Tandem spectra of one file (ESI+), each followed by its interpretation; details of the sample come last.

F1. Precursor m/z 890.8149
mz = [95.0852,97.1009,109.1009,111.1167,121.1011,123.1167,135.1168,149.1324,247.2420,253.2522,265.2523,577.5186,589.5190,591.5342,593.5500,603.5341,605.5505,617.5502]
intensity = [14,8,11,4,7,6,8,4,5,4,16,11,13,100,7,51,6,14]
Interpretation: Assigned ions: 617.5502 C40H73O4+, 603.5341 C39H71O4+, 591.5342 C38H71O4+, 589.5190 C38H69O4+, 265.2523 C18H33O+, 95.0852 C7H11+. triacylglycerol; TG 53:2; C56H104O6; [M+NH4]+. Only the total of carbons and double bonds is known. RT = 1703 s

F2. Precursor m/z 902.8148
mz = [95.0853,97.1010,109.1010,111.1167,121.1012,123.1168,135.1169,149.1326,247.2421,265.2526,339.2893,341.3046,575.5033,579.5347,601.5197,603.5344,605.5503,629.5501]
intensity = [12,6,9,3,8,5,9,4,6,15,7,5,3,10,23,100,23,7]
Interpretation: Fragment formulas: 605.5503 C39H73O4+, 603.5344 C39H71O4+, 601.5197 C39H69O4+, 579.5347 C37H71O4+, 265.2526 C18H33O+, 95.0853 C7H11+. [M+NH4]+ of TG 54:3, C57H104O6 (rule-based lipid annotation). RT = 1706 s

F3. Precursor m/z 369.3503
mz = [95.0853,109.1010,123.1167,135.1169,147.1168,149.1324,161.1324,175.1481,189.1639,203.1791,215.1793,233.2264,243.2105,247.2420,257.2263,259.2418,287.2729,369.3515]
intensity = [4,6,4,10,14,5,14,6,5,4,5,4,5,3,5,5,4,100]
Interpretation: Fragment formulas: 175.1481 C13H19+, 161.1324 C12H17+, 147.1168 C11H15+, 135.1169 C10H15+. Ion formula C27H45+; adduct and structure open. Class: Steroids and steroid derivatives. RT = 1712 s

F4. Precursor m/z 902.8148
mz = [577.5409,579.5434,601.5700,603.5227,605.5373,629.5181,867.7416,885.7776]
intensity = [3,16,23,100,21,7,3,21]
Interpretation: Ion formula C57H108NO6+; adduct and structure open. Class: Glycerolipids. RT = 1706 s

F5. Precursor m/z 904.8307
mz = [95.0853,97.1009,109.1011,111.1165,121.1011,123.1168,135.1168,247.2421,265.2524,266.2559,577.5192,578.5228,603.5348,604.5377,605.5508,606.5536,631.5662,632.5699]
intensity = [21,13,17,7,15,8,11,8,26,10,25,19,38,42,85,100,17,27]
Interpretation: Peaks explained: 631.5662 C41H75O4+, 605.5508 C39H73O4+, 603.5348 C39H71O4+, 577.5192 C37H69O4+, 265.2524 C18H33O+, 95.0853 C7H11+. Lipid: TG 54:2 (C57H106O6, [M+NH4]+). RT = 1709 s

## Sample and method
Acquired on: LTQ Velos ETD
Method: LC-MS/MS lipidomics, positive mode
Run type: pooled QC
Study: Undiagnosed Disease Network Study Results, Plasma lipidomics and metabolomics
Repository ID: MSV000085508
